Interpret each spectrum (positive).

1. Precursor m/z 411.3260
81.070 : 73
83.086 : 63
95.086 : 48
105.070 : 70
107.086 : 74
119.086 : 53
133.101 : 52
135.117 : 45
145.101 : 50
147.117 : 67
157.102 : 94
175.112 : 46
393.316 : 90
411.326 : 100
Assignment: Ion formula C28H43O2+; adduct and structure open. Likely class: Steroids and steroid derivatives. Elutes at 659 s.
Peaks: 81.070 C6H9+; 83.086 C6H11+; 95.086 C7H11+; 105.070 C8H9+; 107.086 C8H11+; 119.086 C9H11+; 133.101 C10H13+; 135.117 C10H15+; 145.101 C11H13+; 147.117 C11H15+; 157.102 C12H13+; 175.112 C12H15O+; 393.316 C28H41O+ (loss of H2O); 411.326 C28H43O2+ (precursor)

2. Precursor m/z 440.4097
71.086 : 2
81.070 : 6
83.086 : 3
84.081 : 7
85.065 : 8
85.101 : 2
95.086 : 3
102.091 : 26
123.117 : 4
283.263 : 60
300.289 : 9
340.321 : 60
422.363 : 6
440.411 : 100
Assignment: Likely formula C27H53NO3 ([M+H]+, ion C27H54NO3+). Likely class: Fatty Acyls. Elutes at 663 s.
Peaks: 81.070 C6H9+; 83.086 C6H11+; 84.081 C5H10N+; 85.065 C5H9O+; 95.086 C7H11+; 102.091 C5H12NO+; 123.117 C9H15+; 283.263 C18H35O2+; 300.289 C18H38NO2+; 340.321 C21H42NO2+; 440.411 C27H54NO3+ (precursor)
Candidates for C27H53NO3 [M+H]+, with the chance of each: CCCCCCCCCCCCCCCC(=O)OCCN1C(C)(C)CC(O)CC1(C)C (in silico): 20%; none of these: 80%

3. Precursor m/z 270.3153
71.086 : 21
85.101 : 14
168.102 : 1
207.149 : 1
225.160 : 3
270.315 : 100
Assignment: Ion formula C18H40N+; adduct and structure open. Likely class: Organonitrogen compounds. Elutes at 670 s.
Peaks: 71.086 C5H11+; 85.101 C6H13+; 270.315 C18H40N+ (precursor)

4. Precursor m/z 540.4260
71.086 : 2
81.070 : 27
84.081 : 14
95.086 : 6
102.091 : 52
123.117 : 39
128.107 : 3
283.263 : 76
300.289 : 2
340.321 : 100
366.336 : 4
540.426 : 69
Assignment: Ion formula C31H58NO6+; adduct and structure open. Likely class: Fatty Acyls. Elutes at 680 s.
Peaks: 81.070 C6H9+; 84.081 C5H10N+; 95.086 C7H11+; 102.091 C5H12NO+; 123.117 C9H15+; 283.263 C18H35O2+; 340.321 C21H42NO2+; 366.336 C23H44NO2+; 540.426 C31H58NO6+ (precursor)

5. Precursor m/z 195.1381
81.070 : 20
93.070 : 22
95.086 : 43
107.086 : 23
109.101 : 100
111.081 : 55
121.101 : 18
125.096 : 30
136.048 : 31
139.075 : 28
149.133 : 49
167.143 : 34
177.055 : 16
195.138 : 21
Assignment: Ion formula C12H19O2+; adduct and structure open. Elutes at 644 s.
Peaks: 81.070 C6H9+; 93.070 C7H9+; 95.086 C7H11+; 107.086 C8H11+ (loss of C4H8O2); 109.101 C8H13+ (loss of C4H6O2); 111.081 C7H11O+ (loss of C5H8O); 121.101 C9H13+ (loss of C3H6O2); 125.096 C8H13O+ (loss of C4H6O); 139.075 C8H11O2+ (loss of C4H8); 149.133 C11H17+ (loss of CH2O2); 167.143 C11H19O+ (loss of CO); 195.138 C12H19O2+ (precursor)

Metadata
Species: Penicillium
Instrument: Q Exactive
Study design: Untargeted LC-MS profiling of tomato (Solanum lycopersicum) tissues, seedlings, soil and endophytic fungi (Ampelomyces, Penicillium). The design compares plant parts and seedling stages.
Material: fungal Mycelia
Extract: methanol-water (1:1)
Time: 1 week
Method: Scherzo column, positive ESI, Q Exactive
Study: Tomato Endophyte Positive Mode
